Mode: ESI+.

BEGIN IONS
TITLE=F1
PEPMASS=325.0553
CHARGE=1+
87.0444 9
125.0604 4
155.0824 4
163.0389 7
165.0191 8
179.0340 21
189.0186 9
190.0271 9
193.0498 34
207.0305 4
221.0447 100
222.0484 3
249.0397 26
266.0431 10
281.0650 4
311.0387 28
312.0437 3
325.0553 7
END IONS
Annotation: Ion C14H13O9+, likely [M+H]+ of C14H12O9; structure open. Confidence 0.88. RT = 140 s.
Peak assignments: 87.0444 C4H7O2+; 163.0389 C9H7O3+; 165.0191 C8H5O4+; 179.0340 C9H7O4+; 193.0498 C10H9O4+; 221.0447 C11H9O5+; 249.0397 C12H9O6+; 266.0431 C12H10O7+•; 311.0387 C13H11O9+; 325.0553 C14H13O9+ precursor

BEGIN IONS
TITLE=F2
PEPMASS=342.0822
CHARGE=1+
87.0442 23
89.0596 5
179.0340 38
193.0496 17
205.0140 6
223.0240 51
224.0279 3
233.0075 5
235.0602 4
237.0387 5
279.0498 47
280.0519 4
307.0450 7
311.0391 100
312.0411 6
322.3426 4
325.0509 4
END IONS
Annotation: Ion C14H16NO9+, likely [M+NH4]+ of C14H12O9; structure open. Confidence 0.98. RT = 150 s.
Peak assignments: 87.0442 C4H7O2+; 89.0596 C4H9O2+; 179.0340 C9H7O4+; 193.0496 C10H9O4+; 223.0240 C10H7O6+; 237.0387 C11H9O6+; 279.0498 C13H11O7+; 307.0450 C14H11O8+; 311.0391 C13H11O9+

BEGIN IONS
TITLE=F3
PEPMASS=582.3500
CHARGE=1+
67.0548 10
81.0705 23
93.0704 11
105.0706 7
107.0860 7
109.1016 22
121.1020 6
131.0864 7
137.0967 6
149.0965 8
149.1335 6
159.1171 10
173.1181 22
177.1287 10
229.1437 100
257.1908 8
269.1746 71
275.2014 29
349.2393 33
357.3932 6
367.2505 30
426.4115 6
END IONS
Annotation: Ion C27H52NO12+, likely [M+NH4]+ of C27H48O12; structure open. Confidence 0.92. RT = 156 s.
Peak assignments: 67.0548 C5H7+; 81.0705 C6H9+; 93.0704 C7H9+; 105.0706 C8H9+; 107.0860 C8H11+; 109.1016 C8H13+; 121.1020 C9H13+; 131.0864 C10H11+; 137.0967 C9H13O+; 149.0965 C10H13O+; 149.1335 C11H17+; 159.1171 C12H15+; 173.1181 C9H17O3+; 177.1287 C12H17O+; 229.1437 C12H21O4+; 257.1908 C18H25O+; 269.1746 C15H25O4+; 275.2014 C18H27O2+

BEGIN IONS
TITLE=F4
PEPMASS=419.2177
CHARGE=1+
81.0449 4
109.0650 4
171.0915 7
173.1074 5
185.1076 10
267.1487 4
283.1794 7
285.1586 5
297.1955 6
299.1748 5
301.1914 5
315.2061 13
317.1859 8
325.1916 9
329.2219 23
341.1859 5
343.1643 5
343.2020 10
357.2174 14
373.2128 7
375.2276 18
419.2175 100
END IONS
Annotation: Ion C22H31N2O6+, likely [M+H]+ of C22H30N2O6; structure open. Confidence 0.92. RT = 157 s.
Peak assignments: 81.0449 C4H5N2+; 109.0650 C7H9O+; 171.0915 C11H11N2+; 173.1074 C11H13N2+; 185.1076 C12H13N2+; 267.1487 C17H19N2O+; 283.1794 C18H23N2O+; 285.1586 C17H21N2O2+; 297.1955 C19H25N2O+; 299.1748 C18H23N2O2+; 301.1914 C18H25N2O2+; 315.2061 C19H27N2O2+; 317.1859 C18H25N2O3+; 325.1916 C20H25N2O2+; 329.2219 C20H29N2O2+; 341.1859 C20H25N2O3+; 343.1643 C19H23N2O4+; 343.2020 C20H27N2O3+; 357.2174 C21H29N2O3+; 373.2128 C21H29N2O4+; 375.2276 C21H31N2O4+; 419.2175 C22H31N2O6+ precursor

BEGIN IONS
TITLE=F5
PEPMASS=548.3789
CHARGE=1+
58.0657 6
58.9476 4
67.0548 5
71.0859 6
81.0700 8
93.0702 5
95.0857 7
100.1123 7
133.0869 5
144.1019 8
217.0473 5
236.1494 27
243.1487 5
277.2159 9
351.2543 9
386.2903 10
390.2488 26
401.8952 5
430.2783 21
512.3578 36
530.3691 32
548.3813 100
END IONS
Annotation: Ion C28H54NO9+, likely [M+H]+ of C28H53NO9; structure open. Confidence 0.91. RT = 162 s.
Peak assignments: 58.0657 C3H8N+; 67.0548 C5H7+; 71.0859 C5H11+; 81.0700 C6H9+; 93.0702 C7H9+; 95.0857 C7H11+; 100.1123 C6H14N+; 133.0869 C6H13O3+; 144.1019 C7H14NO2+; 236.1494 C10H22NO5+; 277.2159 C18H29O2+; 386.2903 C21H40NO5+; 390.2488 C19H36NO7+; 430.2783 C22H40NO7+; 512.3578 C28H50NO7+; 530.3691 C28H52NO8+; 548.3813 C28H54NO9+ precursor

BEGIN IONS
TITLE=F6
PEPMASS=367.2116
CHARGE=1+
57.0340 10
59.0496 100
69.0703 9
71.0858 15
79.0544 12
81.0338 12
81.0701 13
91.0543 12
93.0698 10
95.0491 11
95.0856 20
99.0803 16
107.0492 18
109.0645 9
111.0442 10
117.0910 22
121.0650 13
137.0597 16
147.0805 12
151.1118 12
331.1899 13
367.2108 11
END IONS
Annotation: The ion is C20H31O6+. Confidence 0.99. RT = 163 s.
Peak assignments: 57.0340 C3H5O+; 59.0496 C3H7O+; 69.0703 C5H9+; 71.0858 C5H11+; 79.0544 C6H7+; 81.0338 C5H5O+; 81.0701 C6H9+; 91.0543 C7H7+; 93.0698 C7H9+; 95.0491 C6H7O+; 95.0856 C7H11+; 99.0803 C6H11O+; 107.0492 C7H7O+; 109.0645 C7H9O+; 111.0442 C6H7O2+; 117.0910 C6H13O2+; 121.0650 C8H9O+; 137.0597 C8H9O2+; 147.0805 C10H11O+; 151.1118 C10H15O+; 331.1899 C20H27O4+; 367.2108 C20H31O6+ precursor

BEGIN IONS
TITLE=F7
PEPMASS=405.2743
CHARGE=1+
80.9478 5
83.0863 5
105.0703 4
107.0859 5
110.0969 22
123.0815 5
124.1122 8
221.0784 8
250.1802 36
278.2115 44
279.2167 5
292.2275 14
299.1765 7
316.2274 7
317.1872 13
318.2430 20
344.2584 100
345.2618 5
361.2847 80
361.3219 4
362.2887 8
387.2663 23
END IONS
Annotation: Ion formula probably C23H37N2O4+. Confidence 0.83. RT = 165 s.
Peak assignments: 83.0863 C6H11+; 105.0703 C8H9+; 107.0859 C8H11+; 110.0969 C7H12N+; 123.0815 C8H11O+; 124.1122 C8H14N+; 250.1802 C15H24NO2+; 278.2115 C17H28NO2+; 292.2275 C18H30NO2+; 316.2274 C20H30NO2+; 317.1872 C18H25N2O3+; 318.2430 C20H32NO2+; 344.2584 C22H34NO2+; 361.2847 C22H37N2O2+; 387.2663 C23H35N2O3+

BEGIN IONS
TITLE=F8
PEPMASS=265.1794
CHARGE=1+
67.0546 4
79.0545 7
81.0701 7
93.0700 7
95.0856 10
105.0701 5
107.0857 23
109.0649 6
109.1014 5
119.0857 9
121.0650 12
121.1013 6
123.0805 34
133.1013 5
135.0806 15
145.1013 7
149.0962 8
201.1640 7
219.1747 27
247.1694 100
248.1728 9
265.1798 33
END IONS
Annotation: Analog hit: FA 18:2;O3 | [M+H-2H2O]+ | delta -28.0313 | -C2H4. (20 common, 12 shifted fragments) That gives C16H25O3+. The link is tentative. RT = 170 s.
Peak assignments: 67.0546 C5H7+; 79.0545 C6H7+; 81.0701 C6H9+; 93.0700 C7H9+; 95.0856 C7H11+; 105.0701 C8H9+; 107.0857 C8H11+; 109.0649 C7H9O+; 109.1014 C8H13+; 119.0857 C9H11+; 121.0650 C8H9O+; 121.1013 C9H13+; 123.0805 C8H11O+; 133.1013 C10H13+; 135.0806 C9H11O+; 145.1013 C11H13+; 149.0962 C10H13O+; 201.1640 C15H21+; 219.1747 C15H23O+; 247.1694 C16H23O2+; 265.1798 C16H25O3+ precursor

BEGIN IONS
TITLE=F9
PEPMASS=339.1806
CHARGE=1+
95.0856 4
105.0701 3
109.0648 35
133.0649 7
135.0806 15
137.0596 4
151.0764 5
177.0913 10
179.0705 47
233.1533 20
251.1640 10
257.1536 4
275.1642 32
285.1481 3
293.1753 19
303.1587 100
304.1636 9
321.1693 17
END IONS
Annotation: Ion C18H27O6+, likely [M+H]+ of C18H26O6; structure open. Confidence 0.84. RT = 172 s.
Peak assignments: 95.0856 C7H11+; 109.0648 C7H9O+; 133.0649 C9H9O+; 135.0806 C9H11O+; 137.0596 C8H9O2+; 151.0764 C9H11O2+; 177.0913 C11H13O2+; 179.0705 C10H11O3+; 233.1533 C15H21O2+; 251.1640 C15H23O3+; 275.1642 C17H23O3+; 293.1753 C17H25O4+; 303.1587 C18H23O4+; 321.1693 C18H25O5+

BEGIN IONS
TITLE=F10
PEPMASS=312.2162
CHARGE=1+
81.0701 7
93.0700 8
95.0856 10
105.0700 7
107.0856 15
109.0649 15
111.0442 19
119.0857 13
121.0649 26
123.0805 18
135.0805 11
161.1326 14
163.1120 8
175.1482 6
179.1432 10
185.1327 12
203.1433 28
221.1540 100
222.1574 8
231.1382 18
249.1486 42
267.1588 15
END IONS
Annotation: Ion C17H30NO4+, likely [M+NH4]+ of C17H26O4; structure open. Confidence 0.94. RT = 176 s.
Peak assignments: 81.0701 C6H9+; 93.0700 C7H9+; 95.0856 C7H11+; 105.0700 C8H9+; 107.0856 C8H11+; 109.0649 C7H9O+; 111.0442 C6H7O2+; 119.0857 C9H11+; 121.0649 C8H9O+; 123.0805 C8H11O+; 135.0805 C9H11O+; 161.1326 C12H17+; 163.1120 C11H15O+; 175.1482 C13H19+; 179.1432 C12H19O+; 185.1327 C14H17+; 203.1433 C14H19O+; 221.1540 C14H21O2+; 231.1382 C15H19O2+; 249.1486 C15H21O3+; 267.1588 C15H23O4+

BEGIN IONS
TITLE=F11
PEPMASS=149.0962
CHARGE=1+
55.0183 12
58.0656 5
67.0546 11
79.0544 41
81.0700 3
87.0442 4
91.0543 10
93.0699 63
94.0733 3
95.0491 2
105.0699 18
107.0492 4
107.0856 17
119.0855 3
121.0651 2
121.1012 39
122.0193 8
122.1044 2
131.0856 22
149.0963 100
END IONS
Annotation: The ion is C10H13O+. Confidence 1.00. RT = 176 s.
Peak assignments: 55.0183 C3H3O+; 67.0546 C5H7+; 79.0544 C6H7+; 81.0700 C6H9+; 91.0543 C7H7+; 93.0699 C7H9+; 105.0699 C8H9+; 107.0492 C7H7O+; 107.0856 C8H11+; 119.0855 C9H11+; 121.1012 C9H13+; 131.0856 C10H11+; 149.0963 C10H13O+ precursor

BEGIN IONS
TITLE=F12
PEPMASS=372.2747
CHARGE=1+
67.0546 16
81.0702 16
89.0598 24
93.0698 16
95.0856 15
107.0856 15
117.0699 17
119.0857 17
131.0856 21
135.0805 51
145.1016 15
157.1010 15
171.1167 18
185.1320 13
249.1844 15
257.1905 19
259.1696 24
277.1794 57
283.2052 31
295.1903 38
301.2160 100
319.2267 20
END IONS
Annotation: C20H34O5, [M+NH4]+: dinoprost or an isomer (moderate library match). CCCCCC(O)C=CC1C(O)CC(O)C1CC=CCCCC(=O)O. Compound class: Lipids and lipid-like molecules > Fatty Acyls. RT = 177 s.
Peak assignments: 67.0546 C5H7+; 81.0702 C6H9+; 93.0698 C7H9+; 95.0856 C7H11+; 107.0856 C8H11+; 117.0699 C9H9+; 119.0857 C9H11+; 131.0856 C10H11+; 145.1016 C11H13+; 157.1010 C12H13+; 171.1167 C13H15+; 185.1320 C14H17+; 257.1905 C18H25O+; 283.2052 C20H27O+; 301.2160 C20H29O2+; 319.2267 C20H31O3+

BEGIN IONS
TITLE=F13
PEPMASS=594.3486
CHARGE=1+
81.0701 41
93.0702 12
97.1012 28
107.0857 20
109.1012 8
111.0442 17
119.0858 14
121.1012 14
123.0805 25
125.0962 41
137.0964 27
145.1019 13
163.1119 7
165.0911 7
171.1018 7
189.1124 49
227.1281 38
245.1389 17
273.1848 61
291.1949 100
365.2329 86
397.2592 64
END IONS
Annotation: Ion C28H52NO12+, likely [M+NH4]+ of C28H48O12; structure open. Confidence 0.98. RT = 180 s.
Peak assignments: 81.0701 C6H9+; 93.0702 C7H9+; 97.1012 C7H13+; 107.0857 C8H11+; 109.1012 C8H13+; 111.0442 C6H7O2+; 119.0858 C9H11+; 121.1012 C9H13+; 123.0805 C8H11O+; 125.0962 C8H13O+; 137.0964 C9H13O+; 145.1019 C11H13+; 163.1119 C11H15O+; 165.0911 C10H13O2+; 171.1018 C9H15O3+; 189.1124 C9H17O4+; 227.1281 C12H19O4+; 245.1389 C12H21O5+; 273.1848 C18H25O2+; 291.1949 C18H27O3+; 397.2592 C22H37O6+

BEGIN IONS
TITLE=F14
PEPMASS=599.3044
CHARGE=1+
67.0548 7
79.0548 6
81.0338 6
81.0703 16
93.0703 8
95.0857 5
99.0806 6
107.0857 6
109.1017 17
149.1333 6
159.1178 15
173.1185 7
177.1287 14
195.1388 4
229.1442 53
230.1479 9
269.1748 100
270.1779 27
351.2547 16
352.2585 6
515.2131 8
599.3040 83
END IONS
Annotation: Ion C28H48NaO12+, likely [M+Na]+ of C28H48O12; structure open. Another ion of the same compound would help confirm this. Confidence 0.91. RT = 180 s.
Peak assignments: 67.0548 C5H7+; 79.0548 C6H7+; 81.0338 C5H5O+; 81.0703 C6H9+; 93.0703 C7H9+; 95.0857 C7H11+; 99.0806 C6H11O+; 107.0857 C8H11+; 109.1017 C8H13+; 149.1333 C11H17+; 159.1178 C12H15+; 173.1185 C9H17O3+; 177.1287 C12H17O+; 195.1388 C12H19O2+; 229.1442 C12H21O4+; 269.1748 C15H25O4+; 351.2547 C21H35O4+; 515.2131 C22H36NaO12+; 599.3040 C28H48NaO12+ precursor

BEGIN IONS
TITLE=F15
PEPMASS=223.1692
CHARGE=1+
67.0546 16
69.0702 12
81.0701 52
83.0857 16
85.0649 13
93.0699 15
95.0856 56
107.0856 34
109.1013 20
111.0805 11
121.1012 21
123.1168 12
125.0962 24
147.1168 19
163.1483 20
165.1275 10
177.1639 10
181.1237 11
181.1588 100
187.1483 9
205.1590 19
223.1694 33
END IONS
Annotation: Ion C14H23O2+, likely [M+H]+ of C14H22O2; structure open. Confidence 0.84. RT = 194 s.
Peak assignments: 67.0546 C5H7+; 69.0702 C5H9+; 81.0701 C6H9+; 83.0857 C6H11+; 85.0649 C5H9O+; 93.0699 C7H9+; 95.0856 C7H11+; 107.0856 C8H11+; 109.1013 C8H13+; 111.0805 C7H11O+; 121.1012 C9H13+; 123.1168 C9H15+; 125.0962 C8H13O+; 147.1168 C11H15+; 163.1483 C12H19+; 165.1275 C11H17O+; 177.1639 C13H21+; 181.1588 C12H21O+; 187.1483 C14H19+; 205.1590 C14H21O+; 223.1694 C14H23O2+ precursor

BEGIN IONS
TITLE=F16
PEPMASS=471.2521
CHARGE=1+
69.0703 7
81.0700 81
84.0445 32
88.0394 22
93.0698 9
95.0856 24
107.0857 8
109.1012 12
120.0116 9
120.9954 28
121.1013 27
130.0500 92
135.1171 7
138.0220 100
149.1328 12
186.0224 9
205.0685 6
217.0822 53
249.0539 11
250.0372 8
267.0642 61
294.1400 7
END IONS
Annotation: Ion C23H39N2O6S+, likely [M+H]+ of C23H38N2O6S; structure open. Class: Prenol lipids. Confidence 0.98. RT = 196 s.
Peak assignments: 69.0703 C5H9+; 81.0700 C6H9+; 84.0445 C4H6NO+; 88.0394 C3H6NO2+; 93.0698 C7H9+; 95.0856 C7H11+; 107.0857 C8H11+; 109.1012 C8H13+; 120.0116 C3H6NO2S+; 120.9954 C3H5O3S+; 121.1013 C9H13+; 130.0500 C5H8NO3+; 135.1171 C10H15+; 138.0220 C3H8NO3S+; 149.1328 C11H17+; 186.0224 C7H8NO3S+; 205.0685 C12H13OS+; 217.0822 C8H13N2O5+; 250.0372 C8H12NO6S+; 267.0642 C8H15N2O6S+

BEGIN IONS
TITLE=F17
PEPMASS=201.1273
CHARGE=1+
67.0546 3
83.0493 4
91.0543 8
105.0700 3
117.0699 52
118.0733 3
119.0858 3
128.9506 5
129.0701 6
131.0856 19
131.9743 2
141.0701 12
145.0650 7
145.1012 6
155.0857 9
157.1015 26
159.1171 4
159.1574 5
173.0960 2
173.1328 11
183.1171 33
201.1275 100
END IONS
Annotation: The ion is C14H17O+. Confidence 1.00. RT = 196 s.
Peak assignments: 67.0546 C5H7+; 83.0493 C5H7O+; 91.0543 C7H7+; 105.0700 C8H9+; 117.0699 C9H9+; 119.0858 C9H11+; 129.0701 C10H9+; 131.0856 C10H11+; 141.0701 C11H9+; 145.0650 C10H9O+; 145.1012 C11H13+; 155.0857 C12H11+; 157.1015 C12H13+; 159.1171 C12H15+; 173.1328 C13H17+; 183.1171 C14H15+; 201.1275 C14H17O+ precursor

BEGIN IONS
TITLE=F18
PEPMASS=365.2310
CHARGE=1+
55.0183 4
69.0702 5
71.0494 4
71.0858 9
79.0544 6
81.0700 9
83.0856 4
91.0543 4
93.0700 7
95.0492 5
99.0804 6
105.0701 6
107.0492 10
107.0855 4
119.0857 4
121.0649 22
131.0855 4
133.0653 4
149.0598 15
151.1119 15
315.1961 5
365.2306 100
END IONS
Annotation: The ion is C21H33O5+. Confidence 0.99. RT = 197 s.
Peak assignments: 55.0183 C3H3O+; 69.0702 C5H9+; 71.0494 C4H7O+; 71.0858 C5H11+; 79.0544 C6H7+; 81.0700 C6H9+; 83.0856 C6H11+; 91.0543 C7H7+; 93.0700 C7H9+; 95.0492 C6H7O+; 99.0804 C6H11O+; 105.0701 C8H9+; 107.0492 C7H7O+; 107.0855 C8H11+; 119.0857 C9H11+; 121.0649 C8H9O+; 131.0855 C10H11+; 133.0653 C9H9O+; 149.0598 C9H9O2+; 151.1119 C10H15O+; 315.1961 C20H27O3+; 365.2306 C21H33O5+ precursor

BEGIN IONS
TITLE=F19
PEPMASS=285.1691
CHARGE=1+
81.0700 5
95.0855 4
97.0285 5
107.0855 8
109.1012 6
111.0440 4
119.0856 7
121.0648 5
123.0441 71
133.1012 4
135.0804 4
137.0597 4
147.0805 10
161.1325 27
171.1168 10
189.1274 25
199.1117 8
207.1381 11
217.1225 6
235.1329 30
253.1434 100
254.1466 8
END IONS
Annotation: Ion C15H25O5+, likely [M+H]+ of C15H24O5; structure open. Confidence 0.98. RT = 206 s.
Peak assignments: 81.0700 C6H9+; 95.0855 C7H11+; 97.0285 C5H5O2+; 107.0855 C8H11+; 109.1012 C8H13+; 111.0440 C6H7O2+; 119.0856 C9H11+; 121.0648 C8H9O+; 123.0441 C7H7O2+; 133.1012 C10H13+; 137.0597 C8H9O2+; 147.0805 C10H11O+; 161.1325 C12H17+; 171.1168 C13H15+; 189.1274 C13H17O+; 199.1117 C14H15O+; 207.1381 C13H19O2+; 217.1225 C14H17O2+; 235.1329 C14H19O3+; 253.1434 C14H21O4+

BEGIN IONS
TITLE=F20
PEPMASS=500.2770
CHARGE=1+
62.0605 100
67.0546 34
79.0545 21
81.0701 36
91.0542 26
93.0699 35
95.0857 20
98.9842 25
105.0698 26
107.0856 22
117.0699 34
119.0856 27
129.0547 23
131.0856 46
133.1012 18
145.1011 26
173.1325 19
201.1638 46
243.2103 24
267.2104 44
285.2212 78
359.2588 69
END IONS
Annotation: lysophosphatidylethanolamine; LPE 20:5; C25H42NO7P; [M+H]+. The chain is known only by its carbons and double bonds. RT = 209 s.
Peak assignments: 62.0605 C2H8NO+; 67.0546 C5H7+; 79.0545 C6H7+; 81.0701 C6H9+; 91.0542 C7H7+; 93.0699 C7H9+; 95.0857 C7H11+; 98.9842 H4O4P+; 105.0698 C8H9+; 107.0856 C8H11+; 117.0699 C9H9+; 119.0856 C9H11+; 129.0547 C6H9O3+; 131.0856 C10H11+; 133.1012 C10H13+; 145.1011 C11H13+; 173.1325 C13H17+; 201.1638 C15H21+; 243.2103 C18H27+; 267.2104 C20H27+; 285.2212 C20H29O+; 359.2588 C23H35O3+

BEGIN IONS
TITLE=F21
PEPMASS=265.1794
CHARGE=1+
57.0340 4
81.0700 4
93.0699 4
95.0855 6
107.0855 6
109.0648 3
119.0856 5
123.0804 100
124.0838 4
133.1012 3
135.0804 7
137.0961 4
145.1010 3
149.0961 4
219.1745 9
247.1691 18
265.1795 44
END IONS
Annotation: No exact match. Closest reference: 1,2-Dihydro-alpha-santonin, CC1=C2C3OC(=O)C(C)C3CCC2(C)CCC1=O ([M+H]+ 249.1485), shifted by +16.0313 (+CH4). 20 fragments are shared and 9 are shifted. Ion C16H25O3+, neutral C16H24O3. Treat the relationship as a lead only. RT = 209 s.
Peak assignments: 81.0700 C6H9+; 93.0699 C7H9+; 95.0855 C7H11+; 107.0855 C8H11+; 109.0648 C7H9O+; 119.0856 C9H11+; 123.0804 C8H11O+; 133.1012 C10H13+; 135.0804 C9H11O+; 137.0961 C9H13O+; 145.1010 C11H13+; 219.1745 C15H23O+; 247.1691 C16H23O2+; 265.1795 C16H25O3+ precursor

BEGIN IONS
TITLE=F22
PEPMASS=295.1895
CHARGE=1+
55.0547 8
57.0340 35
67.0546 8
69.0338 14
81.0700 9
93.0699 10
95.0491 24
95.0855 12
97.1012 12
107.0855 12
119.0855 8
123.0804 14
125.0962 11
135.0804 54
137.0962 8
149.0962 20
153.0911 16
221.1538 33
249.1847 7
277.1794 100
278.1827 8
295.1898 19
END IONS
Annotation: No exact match. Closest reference: FA 18:2;O3 ([M+H-2H2O]+ 293.2111), shifted by +1.9793 (+O -CH2). 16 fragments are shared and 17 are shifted. That gives C17H27O4+. The scaffold is a hypothesis. RT = 211 s.
Peak assignments: 55.0547 C4H7+; 57.0340 C3H5O+; 67.0546 C5H7+; 69.0338 C4H5O+; 81.0700 C6H9+; 93.0699 C7H9+; 95.0491 C6H7O+; 95.0855 C7H11+; 97.1012 C7H13+; 107.0855 C8H11+; 119.0855 C9H11+; 123.0804 C8H11O+; 125.0962 C8H13O+; 135.0804 C9H11O+; 137.0962 C9H13O+; 149.0962 C10H13O+; 153.0911 C9H13O2+; 249.1847 C16H25O2+; 277.1794 C17H25O3+; 295.1898 C17H27O4+ precursor

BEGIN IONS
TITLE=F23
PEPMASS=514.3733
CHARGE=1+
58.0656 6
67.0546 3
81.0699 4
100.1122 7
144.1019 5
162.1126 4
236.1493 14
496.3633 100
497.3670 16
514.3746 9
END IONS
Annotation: Ion C28H52NO7+, likely [M+H]+ of C28H51NO7; structure open. Confidence 0.85. RT = 211 s.
Peak assignments: 58.0656 C3H8N+; 100.1122 C6H14N+; 144.1019 C7H14NO2+; 162.1126 C7H16NO3+; 236.1493 C10H22NO5+; 496.3633 C28H50NO6+; 514.3746 C28H52NO7+ precursor

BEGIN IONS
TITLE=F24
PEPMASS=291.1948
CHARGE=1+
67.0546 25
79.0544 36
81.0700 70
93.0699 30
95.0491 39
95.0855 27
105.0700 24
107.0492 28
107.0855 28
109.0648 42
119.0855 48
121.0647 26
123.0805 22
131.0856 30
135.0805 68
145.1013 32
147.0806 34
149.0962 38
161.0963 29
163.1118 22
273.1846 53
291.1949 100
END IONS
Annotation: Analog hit: FA 18:3;O2 | [M+H-H2O]+ | delta -2.0157 | -H2. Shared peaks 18, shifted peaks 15. That gives C18H27O3+. The formula is firmer than the structure. RT = 212 s.
Peak assignments: 67.0546 C5H7+; 79.0544 C6H7+; 81.0700 C6H9+; 93.0699 C7H9+; 95.0491 C6H7O+; 95.0855 C7H11+; 105.0700 C8H9+; 107.0492 C7H7O+; 107.0855 C8H11+; 109.0648 C7H9O+; 119.0855 C9H11+; 121.0647 C8H9O+; 123.0805 C8H11O+; 131.0856 C10H11+; 135.0805 C9H11O+; 145.1013 C11H13+; 147.0806 C10H11O+; 149.0962 C10H13O+; 161.0963 C11H13O+; 163.1118 C11H15O+; 273.1846 C18H25O2+; 291.1949 C18H27O3+ precursor

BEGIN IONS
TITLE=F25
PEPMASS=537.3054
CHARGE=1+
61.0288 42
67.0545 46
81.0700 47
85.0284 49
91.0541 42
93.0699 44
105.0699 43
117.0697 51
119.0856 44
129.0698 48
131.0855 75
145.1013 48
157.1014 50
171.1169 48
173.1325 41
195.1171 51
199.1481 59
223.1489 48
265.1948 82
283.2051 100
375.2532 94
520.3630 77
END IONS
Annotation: The ion is C29H45O9+. Confidence 0.99. RT = 212 s.
Peak assignments: 61.0288 C2H5O2+; 67.0545 C5H7+; 81.0700 C6H9+; 85.0284 C4H5O2+; 91.0541 C7H7+; 93.0699 C7H9+; 105.0699 C8H9+; 117.0697 C9H9+; 119.0856 C9H11+; 129.0698 C10H9+; 131.0855 C10H11+; 145.1013 C11H13+; 157.1014 C12H13+; 171.1169 C13H15+; 173.1325 C13H17+; 195.1171 C15H15+; 199.1481 C15H19+; 223.1489 C17H19+; 265.1948 C20H25+; 283.2051 C20H27O+; 375.2532 C23H35O4+

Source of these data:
Source given for the study: environmental samples
Instrument: Q Exactive
Study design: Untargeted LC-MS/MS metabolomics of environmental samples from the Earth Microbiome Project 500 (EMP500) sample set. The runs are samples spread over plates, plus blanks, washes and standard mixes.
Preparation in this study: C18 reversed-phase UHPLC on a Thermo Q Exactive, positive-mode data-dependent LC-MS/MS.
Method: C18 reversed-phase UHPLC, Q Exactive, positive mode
Project: EMP 500 Metabolomics
MassIVE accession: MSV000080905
